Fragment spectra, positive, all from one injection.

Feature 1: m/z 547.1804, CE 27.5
91.055 <4>
97.029 <4>
122.036 <4>
137.060 <57> "C8H9O2+"
147.044 <6> "C9H7O2+ coumaroyl acylium"
161.060 <10> "C10H9O2+"
167.070 <4>
173.059 <5> "C11H9O2+"
189.070 <4>
195.029 <8>
201.054 <53> "C12H9O3+"
205.065 <9> "C15H9O+"
206.072 <5>
213.055 <8> "C13H9O3+"
222.067 <5>
231.065 <6>
233.060 <8> "C16H9O2+"
234.067 <22> "C16H10O2+•"
235.074 <4>
245.060 <5> "C17H9O2+"
249.090 <8> "C17H13O2+"
262.062 <20> "C17H10O3+•"
263.069 <5> "C17H11O3+"
265.086 <9> "C17H13O3+"
273.054 <6>
277.086 <21> "C18H13O3+"
290.057 <30> "C18H10O4+•"
292.073 <4>
293.081 <7> "C18H13O4+"
305.080 <48> "C19H13O4+"
307.095 <10> "C19H15O4+"
319.095 <4> "C20H15O4+"
322.083 <4>
325.107 <36> "C19H17O5+"
337.107 <100> "C20H17O5+"
355.118 <8> "C20H19O6+ (*C(=O)C=Cc1cc(OC)c2c(c1)C(CO)C(c1ccc(O)c(OC)c1)O2)"
What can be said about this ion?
C27H30O12, [M+H]+, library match (level 2). SMILES COc1cc(C2Oc3c(OC)cc(C=CC(=O)OC4CC(O)(C(=O)O)CC(O)C4O)cc3C2CO)ccc1O. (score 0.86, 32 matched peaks).

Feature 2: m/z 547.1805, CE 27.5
69.034 <2>
85.029 <3>
97.029 <2>
167.070 <5> "C9H11O3+"
195.028 <4> "C9H7O5+"
205.086 <4> "C12H13O3+"
298.047 <7>
299.091 <3>
309.074 <3>
313.070 <14> "C17H13O6+"
325.070 <3>
337.070 <7> "C19H13O6+"
349.106 <3>
352.093 <10> "C20H16O6+•"
367.117 <100> "C21H19O6+ (loss of C6H12O6)"
368.120 <2>
385.125 <3>
Identity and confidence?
Ion C27H31O12+, likely [M+H]+ of C27H30O12; structure open. Likely class: Isoflavonoids.

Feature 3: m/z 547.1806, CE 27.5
69.034 <2>
85.029 <5> "C4H5O2+"
97.029 <2>
97.065 <2>
137.059 <2>
161.060 <2>
165.018 <2>
167.070 <4> "C9H11O3+"
177.055 <3>
183.029 <2>
191.034 <3>
195.029 <11> "C9H7O5+"
201.055 <3>
213.054 <2>
219.029 <4> "C11H7O5+"
231.028 <3>
239.071 <3>
256.072 <4>
261.039 <2>
284.067 <48> "C16H12O5+•"
298.047 <8>
299.091 <100> "C17H15O5+"
300.094 <3>
309.075 <2>
313.070 <15> "C17H13O6+"
325.070 <4>
335.091 <2>
337.070 <7> "C19H13O6+"
349.107 <3>
352.093 <10>
355.117 <2>
367.117 <100> "C21H19O6+ (loss of C6H12O6)"
368.120 <2>
385.127 <5> "C21H21O7+ (loss of C6H10O5)"
397.128 <3>
451.137 <3>
What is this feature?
Ion C27H31O12+, likely [M+H]+ of C27H30O12; structure open.

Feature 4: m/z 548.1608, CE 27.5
94.066 <6> "C6H8N+"
106.065 <2>
122.060 <5> "C7H8NO+"
150.055 <100> "C8H8NO2+"
168.065 <40> "C8H10NO3+"
Identity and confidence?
Tentative composition C22H30NO15+.

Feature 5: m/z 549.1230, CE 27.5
137.023 <9> "C7H5O3+"
157.065 <2>
197.060 <4>
213.054 <14> "C13H9O3+"
227.070 <2>
241.049 <14> "C14H9O4+"
255.064 <3>
269.044 <15> "C15H9O5+"
283.060 <2>
286.047 <4>
301.070 <100> "C16H13O6+"
What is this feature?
Ion C25H25O14+, likely [M+H]+ of C25H24O14; structure open.

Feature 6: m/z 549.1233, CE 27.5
85.029 <3>
137.023 <8> "C7H5O3+"
197.060 <4>
213.055 <12> "C13H9O3+"
241.049 <14> "C14H9O4+"
255.065 <3>
269.044 <14> "C15H9O5+"
286.047 <3>
301.070 <100> "C16H13O6+"
Identity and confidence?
Ion C25H25O14+, likely [M+H]+ of C25H24O14; structure open. Likely class: Isoflavonoids.

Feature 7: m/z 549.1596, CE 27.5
67.055 <2> "C5H7+"
69.034 <4> "C4H5O+"
79.055 <3>
81.034 <4> "C5H5O+"
85.029 <6> "C4H5O2+"
87.008 <2>
95.050 <5> "C6H7O+"
109.028 <3>
109.065 <11> "C7H9O+"
123.044 <68> "C7H7O2+"
127.039 <5> "C6H7O3+"
137.060 <8> "C8H9O2+"
139.075 <2> "C8H11O2+"
147.044 <18> "C9H7O2+"
155.070 <6>
163.039 <4> "C9H7O3+"
167.070 <100> "C9H11O3+"
179.070 <4> "C10H11O3+"
191.070 <2> "C11H11O3+"
207.065 <2>
301.107 <29> "C17H17O5+"
Which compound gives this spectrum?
Level 3: related to the [M+H]+ ion of Maackiain-3-O-glucosyl-6''-O-malonate, O=C(O)CC(=O)OCC1OC(Oc2ccc3c(c2)OCC2c4cc5c(cc4OC32)OCO5)C(O)C(O)C1O, with +CH4 (+16.0313 Da). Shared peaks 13, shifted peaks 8. Likely C26H28O13, observed as [M+H]+. Treat the relationship as a lead only. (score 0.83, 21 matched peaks).

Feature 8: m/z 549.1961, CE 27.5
85.029 <3>
123.044 <8> "C7H7O2+"
129.070 <4>
135.044 <4>
137.059 <2>
147.044 <5> "C9H7O2+"
152.010 <5>
153.018 <4> "C7H5O4+"
155.085 <3>
157.065 <3>
161.023 <2>
161.059 <6> "C10H9O2+"
163.039 <4>
167.070 <4> "C9H11O3+"
170.021 <3>
173.060 <3>
175.040 <2>
175.075 <8> "C11H11O2+"
177.054 <4>
179.034 <4>
185.060 <4>
185.096 <3>
187.075 <5> "C12H11O2+"
189.091 <3>
195.081 <3>
201.091 <30> "C13H13O2+"
213.091 <7> "C14H13O2+"
230.056 <3>
241.049 <5> "C14H9O4+"
241.085 <5> "C15H13O3+"
245.081 <2>
269.045 <6> "C15H9O5+"
286.047 <13> "C15H10O6+•"
301.070 <100> "C16H13O6+"
302.074 <4>
375.122 <3>
Annotation?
Tentative composition C27H33O12+.

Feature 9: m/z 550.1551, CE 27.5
85.029 <3>
89.039 <4> "C7H5+"
117.034 <15> "C8H5O+"
124.039 <4>
145.028 <42> "C9H5O2+"
149.060 <5> "C9H9O2+"
177.054 <100> "C10H9O3+"
251.091 <6> "C13H15O5+"
346.100 <3>
427.123 <4> "C19H23O11+ (loss of C6H5NO2)"
Which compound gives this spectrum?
Ion formula C25H28NO13+; adduct and structure open. Likely class: Cinnamic acids and derivatives.

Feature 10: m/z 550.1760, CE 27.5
57.034 <4>
69.034 <10> "C4H5O+"
69.927 <6>
79.055 <2>
85.029 <9> "C4H5O2+"
87.045 <7> "C4H7O2+"
97.029 <14> "C5H5O2+"
103.054 <10> "C8H7+"
107.049 <5> "C7H7O+"
110.036 <3>
115.039 <8> "C5H7O3+"
123.044 <6> "C7H7O2+"
131.049 <23> "C9H7O+"
133.049 <4>
135.044 <2>
147.044 <21> "C9H7O2+"
149.060 <10> "C9H9O2+"
159.044 <6> "C10H7O2+"
165.055 <8> "C9H9O3+"
175.039 <37> "C10H7O3+"
177.054 <35> "C10H9O3+"
193.049 <13> "C10H9O4+"
203.034 <39> "C11H7O4+"
221.044 <100> "C11H9O5+"
222.048 <2>
239.055 <59> "C11H11O6+"
What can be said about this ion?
Ion formula C22H32NO15+; adduct and structure open.

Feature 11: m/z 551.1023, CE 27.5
53.040 <2> "C4H5+"
69.034 <5> "C4H5O+"
81.034 <8> "C5H5O+"
85.029 <11> "C4H5O2+"
87.008 <5> "C3H3O3+"
97.029 <4> "C5H5O2+"
99.044 <3> "C5H7O2+"
105.019 <3> "C3H5O4+"
109.029 <7> "C6H5O2+"
127.039 <9> "C6H7O3+"
137.023 <3> "C7H5O3+"
145.049 <3> "C6H9O4+"
153.018 <4> "C7H5O4+"
159.029 <4> "C6H7O5+"
201.055 <2> "C12H9O3+"
229.049 <4> "C13H9O4+"
257.044 <2> "C14H9O5+"
303.050 <100> "C15H11O7+"
What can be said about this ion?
C24H22O15, seen as [M+H]+. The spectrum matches Quercetin 3-O-malonylglucoside, O=C(O)CC(=O)OCC1OC(Oc2c(-c3ccc(O)c(O)c3)oc3cc(O)cc(O)c3c2=O)C(O)C(O)C1O (MSI level 2). No standard was run, so an isomer is possible. Belongs to Flavonoids.

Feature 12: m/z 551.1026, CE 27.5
69.034 <6> "C4H5O+"
81.034 <5> "C5H5O+"
85.029 <7> "C4H5O2+"
87.008 <4> "C3H3O3+"
97.029 <3> "C5H5O2+"
105.019 <2> "C3H5O4+"
109.029 <3> "C6H5O2+"
127.039 <5> "C6H7O3+"
137.023 <3> "C7H5O3+"
153.018 <4> "C7H5O4+"
159.029 <4> "C6H7O5+"
165.018 <2> "C8H5O4+"
229.049 <4> "C13H9O4+"
231.050 <2> "C9H11O7+"
257.044 <3> "C14H9O5+"
303.050 <100> "C15H11O7+"
What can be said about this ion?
[M+H]+, C24H22O15, C(OC(=O)CC(=O)O)C1OC(Oc2c(-c3ccc(O)c(O)c3)oc3cc(O)cc(O)c3c2=O)C(O)C(O)C1O, Quercetin 3-O-malonylglucoside [level 2] Isomers are not excluded. Belongs to Phenylpropanoids and polyketides / Flavonoids.

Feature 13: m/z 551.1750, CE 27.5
69.904 <3>
97.029 <30> "C5H5O2+"
103.055 <3>
127.039 <100> "C6H7O3+"
128.062 <2>
131.049 <10> "C9H7O+"
137.059 <2>
143.085 <8> "C11H11+"
167.071 <2>
199.075 <4> "C13H11O2+"
245.081 <7> "C14H13O4+"
289.092 <2>
503.061 <2>
551.175 <10> "precursor"
Best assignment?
Tentative composition C26H31O13+.

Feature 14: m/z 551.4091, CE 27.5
55.055 <20> "C4H7+"
67.055 <33> "C5H7+"
69.070 <21> "C5H9+"
79.055 <27> "C6H7+"
81.070 <56> "C6H9+"
91.055 <20> "C7H7+"
93.070 <39> "C7H9+"
95.086 <100> "C7H11+"
105.070 <23> "C8H9+"
107.086 <36> "C8H11+"
109.101 <42> "C8H13+"
119.086 <36> "C9H11+"
121.101 <30> "C9H13+"
123.117 <18> "C9H15+"
127.039 <84> "C6H7O3+"
133.101 <34> "C10H13+"
135.116 <35> "C10H15+"
137.133 <33> "C10H17+"
145.101 <11> "C11H13+"
147.117 <18> "C11H15+"
149.132 <29> "C11H17+"
161.133 <19> "C12H17+"
167.070 <12> "C9H11O3+"
175.149 <15>
189.165 <13> "C14H21+"
201.163 <12> "C15H21+"
203.179 <12> "C15H23+"
215.178 <11>
217.195 <16> "C16H25+"
227.180 <16> "C17H23+"
229.194 <12> "C17H25+"
371.222 <21> "C23H31O4+ (loss of C13H24)"
407.366 <91> "C30H47+ (loss of C6H8O4)"
507.130 <34>
508.132 <11>
551.403 <14>
What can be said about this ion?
Ion formula C36H55O4+; adduct and structure open.

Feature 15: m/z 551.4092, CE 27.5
55.055 <17> "C4H7+"
67.055 <38> "C5H7+"
69.071 <21> "C5H9+"
79.055 <19> "C6H7+"
81.070 <58> "C6H9+"
91.055 <18> "C7H7+"
93.070 <30> "C7H9+"
95.086 <100> "C7H11+"
101.024 <21>
105.070 <39> "C8H9+"
107.086 <50> "C8H11+"
109.102 <47> "C8H13+"
119.086 <41> "C9H11+"
121.101 <47> "C9H13+"
123.044 <15>
123.117 <29> "C9H15+"
127.039 <38>
133.101 <31> "C10H13+"
135.117 <24> "C10H15+"
137.132 <31> "C10H17+"
145.049 <18>
147.117 <29> "C11H15+"
149.132 <25> "C11H17+"
161.132 <26> "C12H17+"
167.070 <13>
173.133 <15> "C13H17+"
175.148 <16> "C13H19+"
177.164 <31> "C13H21+"
189.164 <30> "C14H21+"
191.179 <31> "C14H23+"
201.164 <21> "C15H21+"
203.179 <40> "C15H23+"
217.195 <26> "C16H25+"
229.196 <22> "C17H25+"
407.367 <92>
507.128 <29>
What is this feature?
Level 3: related to the [M+H-H2O]+ ion of 3-O-acetyl-11-hydroxy-beta-boswellic acid, CC(=O)OC1CCC2(C)C(CCC3(C)C2C(O)C=C2C4C(C)C(C)CCC4(C)CCC23C)C1(C)C(=O)O, with +C4H6 (+54.0470 Da). (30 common, 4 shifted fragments) That gives C36H55O4+. Treat the relationship as a lead only. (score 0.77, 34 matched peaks).

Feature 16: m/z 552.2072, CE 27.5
67.055 <2>
69.034 <5> "C4H5O+"
81.034 <5> "C5H5O+"
85.029 <13> "C4H5O2+"
87.008 <5> "C3H3O3+"
91.055 <5> "C7H7+"
95.050 <4>
97.029 <4> "C5H5O2+"
99.044 <3>
105.018 <4> "C3H5O4+"
109.029 <5> "C6H5O2+"
117.070 <2>
121.065 <20> "C8H9O+"
123.044 <72> "C7H7O2+"
127.039 <9> "C6H7O3+"
137.060 <14> "C8H9O2+"
139.075 <6> "C8H11O2+"
145.050 <5> "C6H9O4+"
147.044 <10> "C9H7O2+"
149.059 <2>
151.075 <100> "C9H11O2+"
159.029 <3>
161.059 <2>
165.055 <13> "C9H9O3+"
165.091 <7> "C10H13O2+"
177.091 <22> "C11H13O2+"
184.074 <7>
189.054 <8> "C11H9O3+"
193.086 <3>
231.067 <4>
287.128 <13> "C17H19O4+"
311.128 <5> "C19H19O4+"
329.137 <3>
335.076 <3>
353.137 <6>
395.149 <8> "C23H23O6+ (loss of C3H11NO6)"
Which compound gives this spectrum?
Ion C26H34NO12+, likely [M+NH4]+ of C26H30O12; structure open.

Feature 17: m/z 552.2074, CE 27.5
55.019 <3>
69.034 <7> "C4H5O+"
81.034 <8> "C5H5O+"
85.029 <16> "C4H5O2+"
86.097 <4>
87.008 <6> "C3H3O3+"
91.055 <3>
95.050 <3>
97.029 <5> "C5H5O2+"
105.019 <4>
109.029 <5> "C6H5O2+"
121.065 <16> "C8H9O+"
123.044 <66> "C7H7O2+"
125.000 <4>
127.039 <9> "C6H7O3+"
137.060 <22> "C8H9O2+"
139.075 <5> "C8H11O2+"
145.049 <5> "C6H9O4+"
147.044 <9> "C9H7O2+"
151.075 <100> "C9H11O2+"
161.060 <3>
163.075 <4>
165.055 <12> "C9H9O3+"
165.091 <9> "C10H13O2+"
177.091 <21> "C11H13O2+"
184.073 <19> "C9H12O4+•"
189.055 <8> "C11H9O3+"
193.086 <3>
231.067 <4>
287.127 <12> "C17H19O4+"
299.129 <3>
311.127 <6> "C19H19O4+"
329.139 <4>
353.137 <5> "C21H21O5+ (loss of C5H13NO7)"
377.139 <4> "C23H21O5+ (loss of C3H13NO7)"
395.148 <9> "C23H23O6+ (loss of C3H11NO6)"
Best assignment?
Ion C26H34NO12+, likely [M+NH4]+ of C26H30O12; structure open.

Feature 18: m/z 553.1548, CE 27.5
85.029 <3>
94.042 <3>
122.036 <6>
135.044 <3>
137.060 <100> "C8H9O2+"
149.060 <16> "C9H9O2+"
153.055 <2>
177.055 <32> "C10H9O3+"
311.091 <8> "C18H15O5+"
329.101 <3>
Which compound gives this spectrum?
Tentative composition C25H29O14+.
